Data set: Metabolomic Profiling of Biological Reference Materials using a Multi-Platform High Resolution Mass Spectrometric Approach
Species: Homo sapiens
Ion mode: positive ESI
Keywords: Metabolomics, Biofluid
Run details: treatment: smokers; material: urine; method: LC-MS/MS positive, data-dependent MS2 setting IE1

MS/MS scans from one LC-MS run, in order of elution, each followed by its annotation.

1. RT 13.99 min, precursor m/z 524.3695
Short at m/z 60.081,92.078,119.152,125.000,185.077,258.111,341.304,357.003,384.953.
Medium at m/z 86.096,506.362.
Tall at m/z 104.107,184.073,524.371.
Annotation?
Lipid: LPC 18:0 (C26H54NO7P, [M+H]+). The spectrum gives chain length, not branching or attachment site.
Fragment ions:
  524.371: C26H55NO7P+ precursor
  184.073: C5H15NO4P+
  104.107: C5H14NO+
  86.096: C5H12N+

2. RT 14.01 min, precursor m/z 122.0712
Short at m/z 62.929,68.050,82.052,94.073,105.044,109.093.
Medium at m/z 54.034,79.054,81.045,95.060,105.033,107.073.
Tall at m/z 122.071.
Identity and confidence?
Composition C6H8N3+; not identified further. (p = 1.00).
Fragment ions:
  122.071: C6H8N3+ precursor
  105.044: C6H5N2+ (NH3 lost)
  95.060: C5H7N2+ (HCN lost)
  81.045: C4H5N2+ (C2H3N lost)
  68.050: C4H6N+ (C2H2N2 lost)
  54.034: C3H4N+ (C3H4N2 lost)

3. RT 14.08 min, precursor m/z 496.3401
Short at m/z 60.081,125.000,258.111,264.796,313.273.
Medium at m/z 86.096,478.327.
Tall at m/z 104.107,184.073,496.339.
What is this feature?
lysophosphatidylcholine; LPC 16:0; C24H50NO7P; [M+H]+. The spectrum gives chain length, not branching or attachment site.
Fragment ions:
  496.339: C24H51NO7P+ precursor
  478.327: C24H49NO6P+ (H2O lost)
  184.073: C5H15NO4P+
  104.107: C5H14NO+
  86.096: C5H12N+

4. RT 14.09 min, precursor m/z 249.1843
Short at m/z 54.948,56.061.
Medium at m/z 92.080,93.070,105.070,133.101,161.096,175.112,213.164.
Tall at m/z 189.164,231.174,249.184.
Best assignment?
Likely formula C16H24O2 ([M+H]+, ion C16H25O2+). (p = 0.94).
Chance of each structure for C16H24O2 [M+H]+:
  CC1=C2CC3CC(CO)C(C)C2(CC1=O)C3(C)C (12%)
  CCCC1CCC2=C(CCC3(C)C2=CCC3O)O1 (8%)
  CC1(C)CCCC2(C)C1=CC(=O)C1(C)OCCC21 (4%)
  not listed (76%)
Fragment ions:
  249.184: C16H25O2+ precursor
  231.174: C16H23O+ (H2O lost)
  213.164: C16H21+ (2 H2O lost)
  189.164: C14H21+ (C2H4O2 lost)
  175.112: C12H15O+ (C4H10O lost)
  161.096: C11H13O+ (C5H12O lost)
  133.101: C10H13+ (C6H12O2 lost)
  105.070: C8H9+ (C8H16O2 lost)
  93.070: C7H9+ (C9H16O2 lost)

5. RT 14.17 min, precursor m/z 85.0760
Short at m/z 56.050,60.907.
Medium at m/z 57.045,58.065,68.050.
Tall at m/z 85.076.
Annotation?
Composition C4H9N2+; not identified further. (p = 1.00).
Chance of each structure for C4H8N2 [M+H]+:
  4-aminobutanenitrile, N#CCCCN (11%)
  2-methylpropane-1,3-diimine, CC(C=N)C=N (4%)
  not listed (85%)
Fragment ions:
  85.076: C4H9N2+ precursor
  68.050: C4H6N+ (NH3 lost)
  58.065: C3H8N+ (HCN lost)
  57.045: C2H5N2+ (C2H4 lost)
  56.050: C3H6N+ (CH3N lost)

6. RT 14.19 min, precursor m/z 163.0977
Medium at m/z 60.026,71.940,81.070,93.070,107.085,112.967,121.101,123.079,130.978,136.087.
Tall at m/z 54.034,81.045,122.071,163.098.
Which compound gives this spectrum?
Composition C8H11N4+; not identified further. (p = 1.00).
Fragment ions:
  163.098: C8H11N4+ precursor
  136.087: C7H10N3+ (HCN lost)
  123.079: C6H9N3+•
  122.071: C6H8N3+ (C2H3N lost)
  81.070: C6H9+ (C2H2N4 lost)
  81.045: C4H5N2+ (C4H6N2 lost)
  54.034: C3H4N+ (C5H7N3 lost)

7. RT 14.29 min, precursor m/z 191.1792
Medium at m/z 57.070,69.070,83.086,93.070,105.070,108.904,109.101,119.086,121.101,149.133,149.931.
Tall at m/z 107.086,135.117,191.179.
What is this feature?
Composition C14H23+; not identified further. (p = 1.00).
Chance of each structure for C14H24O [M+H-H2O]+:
  CC(C)=CC1(O)C2(C)CCC(C2)C1(C)C (8%)
  2-methyl-4-(2,6,6-trimethylcyclohexen-1-yl)but-3-en-2-ol, CC1=C(C=CC(C)(C)O)C(C)(C)CCC1 (4%)
  1,2,3,3,5,6-hexamethylbicyclo[2.2.2]oct-5-en-2-ol, CC1=C(C)C2(C)CCC1C(C)(C)C2(C)O (3%)
  not listed (85%)
Fragment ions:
  191.179: C14H23+ precursor
  149.133: C11H17+ (C3H6 lost)
  135.117: C10H15+ (C4H8 lost)
  121.101: C9H13+ (C5H10 lost)
  119.086: C9H11+ (C5H12 lost)
  109.101: C8H13+ (C6H10 lost)
  107.086: C8H11+ (C6H12 lost)
  105.070: C8H9+ (C6H14 lost)
  93.070: C7H9+ (C7H14 lost)
  83.086: C6H11+ (C8H12 lost)
  69.070: C5H9+ (C9H14 lost)
  57.070: C4H9+ (C10H14 lost)

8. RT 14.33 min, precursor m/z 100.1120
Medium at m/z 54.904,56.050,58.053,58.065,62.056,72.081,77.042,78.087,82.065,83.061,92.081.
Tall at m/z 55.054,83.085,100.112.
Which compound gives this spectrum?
Likely formula C6H13N ([M+H]+, ion C6H14N+). Likely class: Organonitrogen compounds. (p = 0.95).
Chance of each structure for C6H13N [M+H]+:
  Cyclohexylamine, NC1CCCCC1 (37%)
  not listed (63%)
Fragment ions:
  100.112: C6H14N+ precursor
  83.085: C6H11+ (NH3 lost)
  72.081: C4H10N+ (C2H4 lost)
  58.065: C3H8N+ (C3H6 lost)
  56.050: C3H6N+ (C3H8 lost)
  55.054: C4H7+ (C2H7N lost)

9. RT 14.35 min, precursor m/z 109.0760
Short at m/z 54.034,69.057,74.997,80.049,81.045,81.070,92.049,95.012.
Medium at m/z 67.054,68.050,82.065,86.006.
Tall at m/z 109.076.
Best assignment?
Composition C6H9N2+; not identified further. Likely class: Diazines. (p = 1.00).
Fragment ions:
  109.076: C6H9N2+ precursor
  92.049: C6H6N+ (NH3 lost)
  82.065: C5H8N+ (HCN lost)
  81.045: C4H5N2+ (C2H4 lost)
  80.049: C5H6N+ (CH3N lost)
  68.050: C4H6N+ (C2H3N lost)
  67.054: C5H7+ (CH2N2 lost)
  54.034: C3H4N+ (C3H5N lost)

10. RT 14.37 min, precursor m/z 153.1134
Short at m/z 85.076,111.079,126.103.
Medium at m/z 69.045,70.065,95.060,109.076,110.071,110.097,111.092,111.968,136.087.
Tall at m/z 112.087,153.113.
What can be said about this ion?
Composition C7H13N4+; not identified further. (p = 1.00).
Fragment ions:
  153.113: C7H13N4+ precursor
  136.087: C7H10N3+ (NH3 lost)
  126.103: C6H12N3+ (HCN lost)
  112.087: C5H10N3+ (C2H3N lost)
  111.092: C6H11N2+ (CH2N2 lost)
  110.071: C5H8N3+ (C2H5N lost)
  109.076: C6H9N2+ (CH4N2 lost)
  95.060: C5H7N2+ (C2H6N2 lost)
  85.076: C4H9N2+ (C3H4N2 lost)
  70.065: C4H8N+ (C3H5N3 lost)
  69.045: C3H5N2+ (C4H8N2 lost)

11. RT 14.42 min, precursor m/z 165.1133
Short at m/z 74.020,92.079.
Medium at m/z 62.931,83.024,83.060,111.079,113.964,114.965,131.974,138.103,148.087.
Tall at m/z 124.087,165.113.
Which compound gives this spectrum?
Composition C8H13N4+; not identified further. (p = 1.00).
Fragment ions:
  165.113: C8H13N4+ precursor
  148.087: C8H10N3+ (NH3 lost)
  138.103: C7H12N3+ (HCN lost)
  124.087: C6H10N3+ (C2H3N lost)
  83.060: C4H7N2+ (C4H6N2 lost)

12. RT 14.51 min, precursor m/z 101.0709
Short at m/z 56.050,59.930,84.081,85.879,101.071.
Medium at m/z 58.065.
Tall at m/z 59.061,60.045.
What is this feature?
Composition C4H9N2O+; not identified further. (p = 1.00).
Fragment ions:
  101.071: C4H9N2O+ precursor
  60.045: C2H6NO+ (C2H3N lost)
  59.061: C2H7N2+ (C2H2O lost)
  58.065: C3H8N+ (HNCO lost)
  56.050: C3H6N+ (CH3NO lost)

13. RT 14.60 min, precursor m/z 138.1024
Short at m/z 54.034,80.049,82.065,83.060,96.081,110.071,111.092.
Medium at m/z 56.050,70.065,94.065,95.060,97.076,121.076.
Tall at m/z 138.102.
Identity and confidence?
Composition C7H12N3+; not identified further. (p = 0.98).
Fragment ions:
  138.102: C7H12N3+ precursor
  121.076: C7H9N2+ (NH3 lost)
  111.092: C6H11N2+ (HCN lost)
  110.071: C5H8N3+ (C2H4 lost)
  97.076: C5H9N2+ (C2H3N lost)
  96.081: C6H10N+ (CH2N2 lost)
  95.060: C5H7N2+ (C2H5N lost)
  94.065: C6H8N+ (CH4N2 lost)
  83.060: C4H7N2+ (C3H5N lost)
  82.065: C5H8N+ (C2H4N2 lost)
  80.049: C5H6N+ (C2H6N2 lost)
  70.065: C4H8N+ (C3H4N2 lost)
  56.050: C3H6N+ (C4H6N2 lost)
  54.034: C3H4N+ (C4H8N2 lost)

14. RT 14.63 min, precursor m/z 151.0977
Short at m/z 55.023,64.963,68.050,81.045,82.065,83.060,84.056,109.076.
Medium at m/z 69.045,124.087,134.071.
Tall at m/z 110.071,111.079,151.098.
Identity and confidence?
Composition C7H11N4+; not identified further. (p = 0.99).
Fragment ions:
  151.098: C7H11N4+ precursor
  134.071: C7H8N3+ (NH3 lost)
  124.087: C6H10N3+ (HCN lost)
  110.071: C5H8N3+ (C2H3N lost)
  109.076: C6H9N2+ (CH2N2 lost)
  84.056: C3H6N3+ (C4H5N lost)
  83.060: C4H7N2+ (C3H4N2 lost)
  82.065: C5H8N+ (C2H3N3 lost)
  81.045: C4H5N2+ (C3H6N2 lost)
  69.045: C3H5N2+ (C4H6N2 lost)
  68.050: C4H6N+ (C3H5N3 lost)

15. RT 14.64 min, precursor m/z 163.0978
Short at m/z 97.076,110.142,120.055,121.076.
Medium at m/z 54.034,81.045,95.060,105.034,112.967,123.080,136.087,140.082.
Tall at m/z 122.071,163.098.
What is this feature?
Composition C8H11N4+; not identified further. (p = 1.00).
Fragment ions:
  163.098: C8H11N4+ precursor
  136.087: C7H10N3+ (HCN lost)
  123.080: C6H9N3+•
  122.071: C6H8N3+ (C2H3N lost)
  121.076: C7H9N2+ (CH2N2 lost)
  120.055: C6H6N3+ (C2H5N lost)
  97.076: C5H9N2+ (C3H2N2 lost)
  95.060: C5H7N2+ (C3H4N2 lost)
  81.045: C4H5N2+ (C4H6N2 lost)
  54.034: C3H4N+ (C5H7N3 lost)

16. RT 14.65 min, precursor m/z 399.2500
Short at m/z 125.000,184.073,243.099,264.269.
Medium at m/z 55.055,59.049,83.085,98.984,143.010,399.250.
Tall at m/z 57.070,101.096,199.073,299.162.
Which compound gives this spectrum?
Best structure, with high confidence: Tri(butoxyethyl)phosphate, CCCCOCCOP(=O)(OCCOCCCC)OCCOCCCC (C18H39O7P, [M+H]+). Likely class: Organic phosphoric acids and derivatives. (p = 0.97).
Chance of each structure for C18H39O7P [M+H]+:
  Tri(butoxyethyl)phosphate, CCCCOCCOP(=O)(OCCOCCCC)OCCOCCCC (97%)
  not listed (3%)
Fragment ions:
  399.250: C18H40O7P+ precursor
  299.162: C12H28O6P+ (*OP(=O)(OCCOCCCC)OCCOCCCC)
  199.073: C6H16O5P+
  143.010: C2H8O5P+
  101.096: C6H13O+ (*CCOCCCC)
  98.984: H4O4P+
  83.085: C6H11+
  59.049: C3H7O+
  57.070: C4H9+ (*CCCC)
  55.055: C4H7+

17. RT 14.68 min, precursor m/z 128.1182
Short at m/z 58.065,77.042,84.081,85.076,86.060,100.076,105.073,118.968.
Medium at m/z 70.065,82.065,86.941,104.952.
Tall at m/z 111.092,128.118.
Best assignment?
Composition C6H14N3+; not identified further. (p = 1.00).
Fragment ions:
  128.118: C6H14N3+ precursor
  111.092: C6H11N2+ (NH3 lost)
  84.081: C5H10N+ (CH4N2 lost)
  82.065: C5H8N+ (CH6N2 lost)
  70.065: C4H8N+ (C2H6N2 lost)

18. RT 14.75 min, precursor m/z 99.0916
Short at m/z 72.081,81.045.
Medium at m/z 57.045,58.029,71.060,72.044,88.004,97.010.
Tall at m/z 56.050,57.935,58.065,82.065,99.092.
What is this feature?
Composition C5H11N2+; not identified further. (p = 1.00).
Fragment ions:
  99.092: C5H11N2+ precursor
  82.065: C5H8N+ (NH3 lost)
  72.081: C4H10N+ (HCN lost)
  71.060: C3H7N2+ (C2H4 lost)
  58.065: C3H8N+ (C2H3N lost)
  57.045: C2H5N2+ (C3H6 lost)
  56.050: C3H6N+ (C2H5N lost)

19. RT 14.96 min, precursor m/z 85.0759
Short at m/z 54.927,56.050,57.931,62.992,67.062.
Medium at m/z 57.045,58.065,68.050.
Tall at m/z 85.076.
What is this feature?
Composition C4H9N2+; not identified further. (p = 1.00).
Chance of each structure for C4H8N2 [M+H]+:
  4-aminobutanenitrile, N#CCCCN (11%)
  2-methylpropane-1,3-diimine, CC(C=N)C=N (4%)
  not listed (85%)
Fragment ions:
  85.076: C4H9N2+ precursor
  68.050: C4H6N+ (NH3 lost)
  58.065: C3H8N+ (HCN lost)
  57.045: C2H5N2+ (C2H4 lost)
  56.050: C3H6N+ (CH3N lost)

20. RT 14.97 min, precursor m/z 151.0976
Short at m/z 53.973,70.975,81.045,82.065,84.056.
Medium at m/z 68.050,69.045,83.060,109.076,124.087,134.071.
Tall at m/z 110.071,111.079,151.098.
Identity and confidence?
Composition C7H11N4+; not identified further. (p = 0.99).
Fragment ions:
  151.098: C7H11N4+ precursor
  134.071: C7H8N3+ (NH3 lost)
  124.087: C6H10N3+ (HCN lost)
  110.071: C5H8N3+ (C2H3N lost)
  109.076: C6H9N2+ (CH2N2 lost)
  84.056: C3H6N3+ (C4H5N lost)
  83.060: C4H7N2+ (C3H4N2 lost)
  82.065: C5H8N+ (C2H3N3 lost)
  81.045: C4H5N2+ (C3H6N2 lost)
  69.045: C3H5N2+ (C4H6N2 lost)
  68.050: C4H6N+ (C3H5N3 lost)

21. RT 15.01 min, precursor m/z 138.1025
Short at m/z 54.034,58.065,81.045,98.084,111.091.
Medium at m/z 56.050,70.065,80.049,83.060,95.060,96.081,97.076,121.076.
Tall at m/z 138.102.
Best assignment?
Composition C7H12N3+; not identified further. (p = 1.00).
Fragment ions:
  138.102: C7H12N3+ precursor
  121.076: C7H9N2+ (NH3 lost)
  111.091: C6H11N2+ (HCN lost)
  97.076: C5H9N2+ (C2H3N lost)
  96.081: C6H10N+ (CH2N2 lost)
  95.060: C5H7N2+ (C2H5N lost)
  83.060: C4H7N2+ (C3H5N lost)
  81.045: C4H5N2+ (C3H7N lost)
  80.049: C5H6N+ (C2H6N2 lost)
  70.065: C4H8N+ (C3H4N2 lost)
  58.065: C3H8N+ (C4H4N2 lost)
  56.050: C3H6N+ (C4H6N2 lost)
  54.034: C3H4N+ (C4H8N2 lost)

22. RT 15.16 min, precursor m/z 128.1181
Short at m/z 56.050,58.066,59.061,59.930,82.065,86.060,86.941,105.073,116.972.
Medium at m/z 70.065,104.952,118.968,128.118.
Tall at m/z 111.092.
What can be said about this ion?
Composition C6H14N3+; not identified further. (p = 1.00).
Fragment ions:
  128.118: C6H14N3+ precursor
  111.092: C6H11N2+ (NH3 lost)
  82.065: C5H8N+ (CH6N2 lost)
  70.065: C4H8N+ (C2H6N2 lost)

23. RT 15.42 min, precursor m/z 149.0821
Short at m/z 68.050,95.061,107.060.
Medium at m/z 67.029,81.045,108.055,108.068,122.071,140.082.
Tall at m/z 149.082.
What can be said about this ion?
Composition C7H9N4+; not identified further. (p = 1.00).
Fragment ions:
  149.082: C7H9N4+ precursor
  122.071: C6H8N3+ (HCN lost)
  108.068: C6H8N2+•
  108.055: C5H6N3+ (C2H3N lost)
  107.060: C6H7N2+ (CH2N2 lost)
  95.061: C5H7N2+ (C2H2N2 lost)
  81.045: C4H5N2+ (C3H4N2 lost)
  68.050: C4H6N+ (C3H3N3 lost)
  67.029: C3H3N2+ (C4H6N2 lost)

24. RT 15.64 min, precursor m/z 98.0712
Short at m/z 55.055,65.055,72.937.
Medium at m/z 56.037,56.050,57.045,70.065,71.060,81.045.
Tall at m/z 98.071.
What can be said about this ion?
Composition C4H8N3+; not identified further. (p = 1.00).
Fragment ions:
  98.071: C4H8N3+ precursor
  81.045: C4H5N2+ (NH3 lost)
  71.060: C3H7N2+ (HCN lost)
  57.045: C2H5N2+ (C2H3N lost)
  56.050: C3H6N+ (CH2N2 lost)

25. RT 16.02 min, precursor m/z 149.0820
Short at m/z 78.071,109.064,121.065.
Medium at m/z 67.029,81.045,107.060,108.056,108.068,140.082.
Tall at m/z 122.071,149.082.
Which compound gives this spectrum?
Composition C7H9N4+; not identified further. (p = 1.00).
Fragment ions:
  149.082: C7H9N4+ precursor
  122.071: C6H8N3+ (HCN lost)
  109.064: C5H7N3+•
  108.068: C6H8N2+•
  108.056: C5H6N3+ (C2H3N lost)
  107.060: C6H7N2+ (CH2N2 lost)
  81.045: C4H5N2+ (C3H4N2 lost)
  67.029: C3H3N2+ (C4H6N2 lost)

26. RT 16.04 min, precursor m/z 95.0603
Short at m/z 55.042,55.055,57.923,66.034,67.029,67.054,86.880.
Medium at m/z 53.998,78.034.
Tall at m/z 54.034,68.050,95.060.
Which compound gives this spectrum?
Composition C5H7N2+; not identified further. (p = 1.00).
Fragment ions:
  95.060: C5H7N2+ precursor
  78.034: C5H4N+ (NH3 lost)
  68.050: C4H6N+ (HCN lost)
  67.029: C3H3N2+ (C2H4 lost)
  66.034: C4H4N+ (CH3N lost)
  55.055: C4H7+ (CN2 lost)
  54.034: C3H4N+ (C2H3N lost)

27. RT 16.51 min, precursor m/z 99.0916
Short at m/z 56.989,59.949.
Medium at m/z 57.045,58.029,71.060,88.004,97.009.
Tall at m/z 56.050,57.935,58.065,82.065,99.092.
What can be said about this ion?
Composition C5H11N2+; not identified further. (p = 1.00).
Fragment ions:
  99.092: C5H11N2+ precursor
  82.065: C5H8N+ (NH3 lost)
  71.060: C3H7N2+ (C2H4 lost)
  58.065: C3H8N+ (C2H3N lost)
  57.045: C2H5N2+ (C3H6 lost)
  56.050: C3H6N+ (C2H5N lost)

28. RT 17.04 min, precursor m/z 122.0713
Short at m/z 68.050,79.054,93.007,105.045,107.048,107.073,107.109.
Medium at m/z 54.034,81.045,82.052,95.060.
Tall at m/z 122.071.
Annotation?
Composition C6H8N3+; not identified further. (p = 1.00).
Fragment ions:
  122.071: C6H8N3+ precursor
  107.048: C5H5N3+•
  105.045: C6H5N2+ (NH3 lost)
  95.060: C5H7N2+ (HCN lost)
  81.045: C4H5N2+ (C2H3N lost)
  68.050: C4H6N+ (C2H2N2 lost)
  54.034: C3H4N+ (C3H4N2 lost)

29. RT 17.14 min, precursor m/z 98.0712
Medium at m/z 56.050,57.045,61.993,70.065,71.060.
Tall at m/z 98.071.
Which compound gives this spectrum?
Composition C4H8N3+; not identified further. (p = 1.00).
Fragment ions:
  98.071: C4H8N3+ precursor
  71.060: C3H7N2+ (HCN lost)
  57.045: C2H5N2+ (C2H3N lost)
  56.050: C3H6N+ (CH2N2 lost)

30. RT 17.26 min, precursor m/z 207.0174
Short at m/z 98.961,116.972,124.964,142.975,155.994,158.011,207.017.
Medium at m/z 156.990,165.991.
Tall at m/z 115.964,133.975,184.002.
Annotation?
Unassigned.
